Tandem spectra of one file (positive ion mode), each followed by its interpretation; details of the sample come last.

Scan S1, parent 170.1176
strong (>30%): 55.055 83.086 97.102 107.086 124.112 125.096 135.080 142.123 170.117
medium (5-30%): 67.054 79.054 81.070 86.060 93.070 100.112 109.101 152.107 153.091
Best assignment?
The ion is C9H16NO2+. RT = 3.5 min.
Peak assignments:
m/z 170.117 precursor
m/z 153.091 C9H13O2+ loss of NH3
m/z 152.107 C9H14NO+ loss of H2O
m/z 142.123 C8H16NO+ loss of CO
m/z 135.080 C9H11O+ loss of H2O + NH3
m/z 125.096 C8H13O+ loss of CH3NO
m/z 124.112 C8H14N+ loss of CH2O2
m/z 109.101 C8H13+ loss of CH3NO2
m/z 107.086 C8H11+ loss of CH5NO2
m/z 100.112 C6H14N+ loss of C3H2O2
m/z 97.102 C7H13+ loss of C2H3NO2
m/z 93.070 C7H9+ loss of C2H7NO2
m/z 86.060 C4H8NO+ loss of C5H8O
m/z 83.086 C6H11+ loss of C3H5NO2
m/z 81.070 C6H9+ loss of C3H7NO2
m/z 79.054 C6H7+ loss of C3H9NO2
m/z 67.054 C5H7+
m/z 55.055 C4H7+

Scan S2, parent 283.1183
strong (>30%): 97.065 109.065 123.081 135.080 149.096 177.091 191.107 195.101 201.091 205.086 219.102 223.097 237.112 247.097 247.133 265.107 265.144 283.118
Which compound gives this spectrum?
C14H19O6+; most likely C14H18O6 as [M+H]+. No structure assigned. RT = 3.6 min.
Ranked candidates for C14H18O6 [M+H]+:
CC1CCC2C(=O)C(=O)OC3OC4(C)CCC1C32OO4 41%
CC1C(=O)OC2OC3(C)CCC4CC(=O)CC1C42OO3 3%
something else 56%
Peak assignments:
m/z 283.118 precursor
m/z 265.107 C14H17O5+ loss of H2O
m/z 247.097 C14H15O4+ loss of 2 H2O
m/z 237.112 C13H17O4+ loss of CH2O2
m/z 223.097 C12H15O4+ loss of C2H4O2
m/z 219.102 C13H15O3+ loss of CH2O2 + H2O
m/z 205.086 C12H13O3+ loss of C2H6O3
m/z 201.091 C13H13O2+ loss of CH6O4
m/z 195.101 C11H15O3+ loss of C3H4O3
m/z 191.107 C12H15O2+ loss of C2H4O4
m/z 177.091 C11H13O2+
m/z 149.096 C10H13O+
m/z 135.080 C9H11O+
m/z 123.081 C8H11O+
m/z 109.065 C7H9O+
m/z 97.065 C6H9O+

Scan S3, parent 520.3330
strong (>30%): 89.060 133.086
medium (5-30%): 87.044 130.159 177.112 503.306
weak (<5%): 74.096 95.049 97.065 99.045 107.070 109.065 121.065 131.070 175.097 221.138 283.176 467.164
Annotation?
The ion is C22H50NO12+. Likely class: Organooxygen compounds. RT = 3.7 min.
Peak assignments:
m/z 503.306 C22H47O12+ loss of NH3
m/z 177.112 C8H17O4+
m/z 133.086 C6H13O3+
m/z 89.060 C4H9O2+
m/z 87.044 C4H7O2+

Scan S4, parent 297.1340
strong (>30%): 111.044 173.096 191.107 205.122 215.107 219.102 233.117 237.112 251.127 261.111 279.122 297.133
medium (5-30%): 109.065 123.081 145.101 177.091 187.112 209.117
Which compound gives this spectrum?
Level 3: related to the [M+H-H2O]+ ion of artemisinin, CC1CCC2C(C)C(=O)OC3OC4(C)CCC1C32OO4, with +O2 (+31.9898 Da). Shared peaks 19, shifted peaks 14. That gives C15H21O6+. The link is tentative. RT = 3.8 min.
Peak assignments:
m/z 297.133 precursor
m/z 279.122 C15H19O5+ loss of H2O
m/z 261.111 C15H17O4+ loss of 2 H2O
m/z 251.127 C14H19O4+ loss of CH2O2
m/z 237.112 C13H17O4+ loss of C2H4O2
m/z 233.117 C14H17O3+ loss of CH2O2 + H2O
m/z 219.102 C13H15O3+ loss of C2H6O3
m/z 215.107 C14H15O2+ loss of CH6O4
m/z 209.117 C12H17O3+ loss of C3H4O3
m/z 205.122 C13H17O2+ loss of C2H4O4
m/z 191.107 C12H15O2+
m/z 187.112 C13H15O+
m/z 177.091 C11H13O2+
m/z 173.096 C12H13O+
m/z 145.101 C11H13+
m/z 123.081 C8H11O+
m/z 109.065 C7H9O+

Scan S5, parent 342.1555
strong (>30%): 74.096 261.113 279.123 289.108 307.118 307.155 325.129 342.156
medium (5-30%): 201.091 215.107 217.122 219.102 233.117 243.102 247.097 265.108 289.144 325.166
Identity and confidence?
The ion is C16H24NO7+. RT = 3.8 min.
Peak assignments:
m/z 342.156 precursor
m/z 325.129 C16H21O7+ loss of NH3
m/z 307.118 C16H19O6+ loss of H2O + NH3
m/z 289.108 C16H17O5+ loss of 2 H2O + NH3
m/z 279.123 C15H19O5+ loss of CH5NO2
m/z 265.108 C14H17O5+ loss of C2H7NO2
m/z 261.113 C15H17O4+ loss of CH7NO3
m/z 247.097 C14H15O4+ loss of C2H9NO3
m/z 243.102 C15H15O3+ loss of CH9NO4
m/z 233.117 C14H17O3+
m/z 219.102 C13H15O3+
m/z 217.122 C14H17O2+
m/z 215.107 C14H15O2+
m/z 201.091 C13H13O2+

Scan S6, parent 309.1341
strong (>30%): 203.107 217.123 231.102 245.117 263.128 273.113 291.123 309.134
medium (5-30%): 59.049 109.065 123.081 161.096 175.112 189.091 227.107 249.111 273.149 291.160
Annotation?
C16H21O6+; most likely C16H20O6 as [M+H]+. No structure assigned. RT = 4.0 min.
Peak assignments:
m/z 309.134 precursor
m/z 291.123 C16H19O5+ loss of H2O
m/z 273.113 C16H17O4+ loss of 2 H2O
m/z 263.128 C15H19O4+ loss of CH2O2
m/z 249.111 C14H17O4+ loss of C2H4O2
m/z 245.117 C15H17O3+ loss of CH2O2 + H2O
m/z 231.102 C14H15O3+ loss of C2H6O3
m/z 227.107 C15H15O2+ loss of CH6O4
m/z 217.123 C14H17O2+ loss of C2H4O4
m/z 203.107 C13H15O2+
m/z 189.091 C12H13O2+
m/z 175.112 C12H15O+
m/z 161.096 C11H13O+
m/z 123.081 C8H11O+
m/z 109.065 C7H9O+
m/z 59.049 C3H7O+

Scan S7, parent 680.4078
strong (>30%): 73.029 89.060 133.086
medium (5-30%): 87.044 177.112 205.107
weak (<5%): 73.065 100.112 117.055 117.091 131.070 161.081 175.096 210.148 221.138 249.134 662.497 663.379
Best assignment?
C29H62NO16+; most likely C29H58O16 as [M+NH4]+. No structure assigned. RT = 4.0 min.
Ranked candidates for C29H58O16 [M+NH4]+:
O=COCCOCCOCCOCCOCCOCCOCCOCCOCCOCCOCCOCCOCCOCCO (in silico) 18%
O=C(O)CCOCCOCCOCCOCCOCCOCCOCCOCCOCCOCCOCCOCCOCCO 7%
COC(=O)COCCOCCOCCOCCOCCOCCOCCOCCOCCOCCOCCOCCOCCO 4%
something else 71%
Peak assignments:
m/z 205.107 C9H17O5+
m/z 177.112 C8H17O4+
m/z 133.086 C6H13O3+
m/z 117.055 C5H9O3+
m/z 89.060 C4H9O2+
m/z 87.044 C4H7O2+
m/z 73.029 C3H5O2+

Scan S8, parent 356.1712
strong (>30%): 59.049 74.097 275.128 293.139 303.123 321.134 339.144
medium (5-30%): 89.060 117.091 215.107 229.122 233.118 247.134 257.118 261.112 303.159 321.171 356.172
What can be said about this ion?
The ion is C17H26NO7+. RT = 4.1 min.
Peak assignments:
m/z 356.172 precursor
m/z 339.144 C17H23O7+ loss of NH3
m/z 321.134 C17H21O6+ loss of H2O + NH3
m/z 303.123 C17H19O5+ loss of 2 H2O + NH3
m/z 293.139 C16H21O5+ loss of CH5NO2
m/z 275.128 C16H19O4+ loss of CH7NO3
m/z 261.112 C15H17O4+ loss of C2H9NO3
m/z 257.118 C16H17O3+ loss of CH9NO4
m/z 247.134 C15H19O3+
m/z 233.118 C14H17O3+
m/z 229.122 C15H17O2+
m/z 215.107 C14H15O2+
m/z 117.091 C6H13O2+
m/z 89.060 C4H9O2+
m/z 59.049 C3H7O+

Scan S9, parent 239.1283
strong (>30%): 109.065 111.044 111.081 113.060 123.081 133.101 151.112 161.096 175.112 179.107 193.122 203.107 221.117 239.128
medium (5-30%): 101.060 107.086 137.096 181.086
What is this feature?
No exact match. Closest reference: artemisinin, CC1CCC2C(C)C(=O)OC3OC4(C)CCC1C32OO4 ([M+H-H2O]+ 265.1434), shifted by -26.0157 (-C2H2). 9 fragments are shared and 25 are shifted. Ion formula C13H19O4+. The formula is firmer than the structure. RT = 4.2 min.
Peak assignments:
m/z 239.128 precursor
m/z 221.117 C13H17O3+ loss of H2O
m/z 203.107 C13H15O2+ loss of 2 H2O
m/z 193.122 C12H17O2+ loss of CH2O2
m/z 181.086 C10H13O3+ loss of C3H6O
m/z 179.107 C11H15O2+ loss of C2H4O2
m/z 175.112 C12H15O+ loss of CH2O2 + H2O
m/z 161.096 C11H13O+ loss of C2H6O3
m/z 151.112 C10H15O+ loss of C3H4O3
m/z 137.096 C9H13O+
m/z 133.101 C10H13+
m/z 123.081 C8H11O+
m/z 109.065 C7H9O+
m/z 107.086 C8H11+

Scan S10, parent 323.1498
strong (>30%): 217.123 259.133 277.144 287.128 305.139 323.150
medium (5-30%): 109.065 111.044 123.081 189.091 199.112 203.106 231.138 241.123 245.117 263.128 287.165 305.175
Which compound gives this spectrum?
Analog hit: artemisinin | CC1CCC2C(C)C(=O)OC3OC4(C)CCC1C32OO4 | [M+H-H2O]+ | delta +58.0055 | +C2H2O2. 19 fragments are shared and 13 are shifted. That gives C17H23O6+. Treat the relationship as a lead only. RT = 4.2 min.
Peak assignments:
m/z 323.150 precursor
m/z 305.139 C17H21O5+ loss of H2O
m/z 287.128 C17H19O4+ loss of 2 H2O
m/z 277.144 C16H21O4+ loss of CH2O2
m/z 263.128 C15H19O4+ loss of C2H4O2
m/z 259.133 C16H19O3+ loss of CH2O2 + H2O
m/z 245.117 C15H17O3+ loss of C2H6O3
m/z 241.123 C16H17O2+ loss of CH6O4
m/z 231.138 C15H19O2+ loss of C2H4O4
m/z 217.123 C14H17O2+
m/z 203.106 C13H15O2+
m/z 189.091 C12H13O2+
m/z 123.081 C8H11O+
m/z 109.065 C7H9O+

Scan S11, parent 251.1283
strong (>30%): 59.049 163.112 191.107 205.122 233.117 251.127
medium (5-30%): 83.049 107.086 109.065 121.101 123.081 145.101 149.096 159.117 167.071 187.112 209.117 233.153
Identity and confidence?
Level 3: related to the [M+H]+ ion of Terrecyclic Acid, C=C1C(=O)CC2C3CCC(C(=O)O)C12CC3(C)C, with +O -CH2 (+1.9793 Da). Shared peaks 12, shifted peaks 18. Ion C14H19O4+, neutral C14H18O4. The formula is firmer than the structure. RT = 4.3 min.
Peak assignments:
m/z 251.127 precursor
m/z 233.117 C14H17O3+ loss of H2O
m/z 209.117 C12H17O3+ loss of C2H2O
m/z 205.122 C13H17O2+ loss of CH2O2
m/z 191.107 C12H15O2+ loss of C2H4O2
m/z 187.112 C13H15O+ loss of CH2O2 + H2O
m/z 167.071 C9H11O3+ loss of C5H8O
m/z 163.112 C11H15O+ loss of C3H4O3
m/z 159.117 C12H15+ loss of C2H4O4
m/z 149.096 C10H13O+
m/z 145.101 C11H13+
m/z 123.081 C8H11O+
m/z 121.101 C9H13+
m/z 109.065 C7H9O+
m/z 107.086 C8H11+

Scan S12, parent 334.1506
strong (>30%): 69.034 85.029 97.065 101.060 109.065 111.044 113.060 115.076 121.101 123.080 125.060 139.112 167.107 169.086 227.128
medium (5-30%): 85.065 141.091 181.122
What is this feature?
C14H24NO8+; most likely C14H20O8 as [M+NH4]+. No structure assigned. RT = 4.6 min.
Peak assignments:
m/z 227.128 C12H19O4+
m/z 181.122 C11H17O2+
m/z 169.086 C9H13O3+
m/z 167.107 C10H15O2+
m/z 141.091 C8H13O2+
m/z 139.112 C9H15O+
m/z 125.060 C7H9O2+
m/z 123.080 C8H11O+
m/z 121.101 C9H13+
m/z 115.076 C6H11O2+
m/z 113.060 C6H9O2+
m/z 111.044 C6H7O2+
m/z 109.065 C7H9O+
m/z 101.060 C5H9O2+
m/z 97.065 C6H9O+
m/z 85.065 C5H9O+
m/z 85.029 C4H5O2+
m/z 69.034 C4H5O+

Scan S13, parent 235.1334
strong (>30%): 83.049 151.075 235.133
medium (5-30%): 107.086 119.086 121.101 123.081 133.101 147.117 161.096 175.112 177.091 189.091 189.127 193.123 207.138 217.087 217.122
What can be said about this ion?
The ion is C14H19O3+. RT = 4.7 min.
Peak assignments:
m/z 235.133 precursor
m/z 217.122 C14H17O2+ loss of H2O
m/z 207.138 C13H19O2+ loss of CO
m/z 193.123 C12H17O2+ loss of C2H2O
m/z 189.127 C13H17O+ loss of CH2O2
m/z 189.091 C12H13O2+ loss of C2H6O
m/z 177.091 C11H13O2+ loss of C3H6O
m/z 175.112 C12H15O+ loss of C2H4O2
m/z 161.096 C11H13O+ loss of C3H6O2
m/z 151.075 C9H11O2+ loss of C5H8O
m/z 147.117 C11H15+ loss of C3H4O3
m/z 133.101 C10H13+
m/z 123.081 C8H11O+
m/z 121.101 C9H13+
m/z 119.086 C9H11+
m/z 107.086 C8H11+
m/z 83.049 C5H7O+

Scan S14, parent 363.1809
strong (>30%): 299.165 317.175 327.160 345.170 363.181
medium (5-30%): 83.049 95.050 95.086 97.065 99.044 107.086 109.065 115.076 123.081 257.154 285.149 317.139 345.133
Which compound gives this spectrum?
The ion is C20H27O6+. RT = 4.7 min.
Peak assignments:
m/z 363.181 precursor
m/z 345.170 C20H25O5+ loss of H2O
m/z 327.160 C20H23O4+ loss of 2 H2O
m/z 317.175 C19H25O4+ loss of CH2O2
m/z 317.139 C18H21O5+ loss of C2H6O
m/z 299.165 C19H23O3+ loss of CH2O2 + H2O
m/z 285.149 C18H21O3+ loss of C2H6O3
m/z 257.154 C17H21O2+
m/z 123.081 C8H11O+
m/z 115.076 C6H11O2+
m/z 109.065 C7H9O+
m/z 107.086 C8H11+
m/z 99.044 C5H7O2+
m/z 97.065 C6H9O+
m/z 95.086 C7H11+
m/z 95.050 C6H7O+
m/z 83.049 C5H7O+

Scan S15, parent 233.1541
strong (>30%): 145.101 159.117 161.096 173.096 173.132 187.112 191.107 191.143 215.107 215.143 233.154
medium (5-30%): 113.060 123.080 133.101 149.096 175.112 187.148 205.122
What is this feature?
The ion is C15H21O2+. RT = 4.8 min.
Peak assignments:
m/z 233.154 precursor
m/z 215.143 C15H19O+ loss of H2O
m/z 205.122 C13H17O2+ loss of C2H4
m/z 191.143 C13H19O+ loss of C2H2O
m/z 191.107 C12H15O2+ loss of C3H6
m/z 187.148 C14H19+ loss of CH2O2
m/z 187.112 C13H15O+ loss of C2H6O
m/z 175.112 C12H15O+ loss of C3H6O
m/z 173.132 C13H17+ loss of C2H4O2
m/z 173.096 C12H13O+ loss of C3H8O
m/z 161.096 C11H13O+ loss of C4H8O
m/z 159.117 C12H15+ loss of C3H6O2
m/z 149.096 C10H13O+ loss of C5H8O
m/z 145.101 C11H13+ loss of C4H8O2
m/z 133.101 C10H13+
m/z 123.080 C8H11O+
m/z 113.060 C6H9O2+

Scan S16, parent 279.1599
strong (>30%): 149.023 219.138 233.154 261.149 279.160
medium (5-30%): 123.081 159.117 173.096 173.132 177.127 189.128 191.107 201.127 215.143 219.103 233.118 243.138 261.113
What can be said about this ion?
The ion is C16H23O4+. RT = 4.8 min.
Peak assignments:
m/z 279.160 precursor
m/z 261.149 C16H21O3+ loss of H2O
m/z 243.138 C16H19O2+ loss of 2 H2O
m/z 233.154 C15H21O2+ loss of CH2O2
m/z 233.118 C14H17O3+ loss of C2H6O
m/z 219.138 C14H19O2+ loss of C2H4O2
m/z 219.103 C13H15O3+ loss of C3H8O
m/z 215.143 C15H19O+ loss of CH2O2 + H2O
m/z 201.127 C14H17O+ loss of C2H6O3
m/z 191.107 C12H15O2+ loss of C4H8O2
m/z 189.128 C13H17O+ loss of C3H6O3
m/z 177.127 C12H17O+
m/z 173.132 C13H17+
m/z 173.096 C12H13O+
m/z 159.117 C12H15+
m/z 149.023 C8H5O3+
m/z 123.081 C8H11O+

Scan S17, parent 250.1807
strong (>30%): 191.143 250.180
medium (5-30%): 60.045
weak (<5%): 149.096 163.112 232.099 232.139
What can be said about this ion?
The ion is C15H24NO2+. RT = 4.9 min.
Peak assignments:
m/z 250.180 precursor
m/z 191.143 C13H19O+ loss of C2H5NO
m/z 60.045 C2H6NO+

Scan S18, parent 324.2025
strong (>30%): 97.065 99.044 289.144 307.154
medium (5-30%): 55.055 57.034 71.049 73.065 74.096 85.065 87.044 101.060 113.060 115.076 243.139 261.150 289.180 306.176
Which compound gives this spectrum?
The ion is C14H30NO7+. RT = 5.2 min.
Peak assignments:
m/z 115.076 C6H11O2+
m/z 113.060 C6H9O2+
m/z 101.060 C5H9O2+
m/z 99.044 C5H7O2+
m/z 97.065 C6H9O+
m/z 87.044 C4H7O2+
m/z 85.065 C5H9O+
m/z 73.065 C4H9O+
m/z 71.049 C4H7O+
m/z 57.034 C3H5O+
m/z 55.055 C4H7+

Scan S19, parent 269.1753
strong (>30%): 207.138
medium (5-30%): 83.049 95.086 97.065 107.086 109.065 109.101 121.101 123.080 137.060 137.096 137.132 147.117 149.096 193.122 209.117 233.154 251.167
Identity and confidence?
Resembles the [M+H-H2O]+ spectrum of 5-hydroxyculmorin (CC1(C)C(O)CCC2(C)C3C(O)CC2(C)C(O)C31, m/z 237.1849); the precursor differs by +O2. (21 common, 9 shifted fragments) Ion formula C15H25O4+. The link is tentative. RT = 5.2 min.
Peak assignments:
m/z 233.154 C15H21O2+ loss of 2 H2O
m/z 209.117 C12H17O3+ loss of C3H8O
m/z 207.138 C13H19O2+ loss of C2H6O2
m/z 193.122 C12H17O2+ loss of C3H8O2
m/z 149.096 C10H13O+
m/z 147.117 C11H15+
m/z 137.132 C10H17+
m/z 137.096 C9H13O+
m/z 137.060 C8H9O2+
m/z 123.080 C8H11O+
m/z 121.101 C9H13+
m/z 109.101 C8H13+
m/z 109.065 C7H9O+
m/z 107.086 C8H11+
m/z 97.065 C6H9O+
m/z 95.086 C7H11+

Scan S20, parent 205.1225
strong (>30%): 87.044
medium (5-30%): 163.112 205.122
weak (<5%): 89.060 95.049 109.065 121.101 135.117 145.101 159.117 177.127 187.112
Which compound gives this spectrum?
The ion is C13H17O2+. RT = 5.6 min.
Peak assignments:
m/z 205.122 precursor
m/z 163.112 C11H15O+ loss of C2H2O
m/z 95.049 C6H7O+
m/z 87.044 C4H7O2+

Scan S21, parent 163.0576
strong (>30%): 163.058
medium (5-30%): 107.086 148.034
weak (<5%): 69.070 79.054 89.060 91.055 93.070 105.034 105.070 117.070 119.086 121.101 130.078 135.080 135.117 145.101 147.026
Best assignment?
The ion is C10H11S+. May be an in-source fragment. RT = 5.8 min.
Peak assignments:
m/z 163.058 precursor
m/z 148.034 C9H8S+•
m/z 147.026 C9H7S+ loss of CH4
m/z 130.078 C10H10+•
m/z 119.086 C9H11+ loss of CS
m/z 117.070 C9H9+ loss of CH2S
m/z 105.070 C8H9+ loss of C2H2S
m/z 93.070 C7H9+ loss of C3H2S
m/z 91.055 C7H7+ loss of C3H4S
m/z 79.054 C6H7+ loss of C4H4S

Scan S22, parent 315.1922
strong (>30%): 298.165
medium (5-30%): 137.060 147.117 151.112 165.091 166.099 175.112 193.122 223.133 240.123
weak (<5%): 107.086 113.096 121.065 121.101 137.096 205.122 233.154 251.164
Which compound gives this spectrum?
C15H27N2O5+; most likely C15H23NO5 as [M+NH4]+. No structure assigned. RT = 6.4 min.
Peak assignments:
m/z 298.165 C15H24NO5+ loss of NH3
m/z 240.123 C12H18NO4+ loss of C3H9NO
m/z 223.133 C13H19O3+ loss of C2H8N2O2
m/z 193.122 C12H17O2+
m/z 175.112 C12H15O+
m/z 165.091 C10H13O2+
m/z 151.112 C10H15O+
m/z 147.117 C11H15+
m/z 137.060 C8H9O2+
m/z 121.101 C9H13+

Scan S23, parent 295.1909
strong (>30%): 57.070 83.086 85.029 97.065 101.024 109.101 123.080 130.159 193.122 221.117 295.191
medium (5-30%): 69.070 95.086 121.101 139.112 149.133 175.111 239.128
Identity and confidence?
The ion is C17H27O4+. RT = 6.9 min.
Peak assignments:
m/z 295.191 precursor
m/z 239.128 C13H19O4+ loss of C4H8
m/z 221.117 C13H17O3+ loss of C4H10O
m/z 193.122 C12H17O2+
m/z 175.111 C12H15O+
m/z 149.133 C11H17+
m/z 139.112 C9H15O+
m/z 123.080 C8H11O+
m/z 121.101 C9H13+
m/z 109.101 C8H13+
m/z 101.024 C4H5O3+
m/z 97.065 C6H9O+
m/z 95.086 C7H11+
m/z 85.029 C4H5O2+
m/z 83.086 C6H11+
m/z 69.070 C5H9+
m/z 57.070 C4H9+

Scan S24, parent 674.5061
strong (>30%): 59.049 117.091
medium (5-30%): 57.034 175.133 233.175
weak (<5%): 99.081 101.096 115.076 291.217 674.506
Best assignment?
C33H68O12, seen as [M+NH4]+; assigned to PPG (11), CC(O)COC(C)COC(C)COC(C)COC(C)COC(C)COC(C)COC(C)COC(C)COC(C)COC(C)CO. RT = 7.0 min.
Ranked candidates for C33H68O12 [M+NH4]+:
PPG (11), CC(O)COC(C)COC(C)COC(C)COC(C)COC(C)COC(C)COC(C)COC(C)COC(C)COC(C)CO 94%
something else 6%
Peak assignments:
m/z 674.506 precursor
m/z 233.175 C12H25O4+
m/z 175.133 C9H19O3+
m/z 117.091 C6H13O2+
m/z 115.076 C6H11O2+
m/z 59.049 C3H7O+
m/z 57.034 C3H5O+

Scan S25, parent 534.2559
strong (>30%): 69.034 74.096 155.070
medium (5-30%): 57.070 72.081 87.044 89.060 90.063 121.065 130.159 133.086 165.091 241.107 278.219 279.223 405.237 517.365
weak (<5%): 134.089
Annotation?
The ion is C24H40NO12+. RT = 7.2 min.
Peak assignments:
m/z 241.107 C12H17O5+
m/z 165.091 C10H13O2+
m/z 155.070 C8H11O3+
m/z 133.086 C6H13O3+
m/z 121.065 C8H9O+
m/z 89.060 C4H9O2+
m/z 87.044 C4H7O2+
m/z 69.034 C4H5O+
m/z 57.070 C4H9+

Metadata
Species named by the depositors: Cyanobacteria
Mass spectrometer: Q Exactive
Study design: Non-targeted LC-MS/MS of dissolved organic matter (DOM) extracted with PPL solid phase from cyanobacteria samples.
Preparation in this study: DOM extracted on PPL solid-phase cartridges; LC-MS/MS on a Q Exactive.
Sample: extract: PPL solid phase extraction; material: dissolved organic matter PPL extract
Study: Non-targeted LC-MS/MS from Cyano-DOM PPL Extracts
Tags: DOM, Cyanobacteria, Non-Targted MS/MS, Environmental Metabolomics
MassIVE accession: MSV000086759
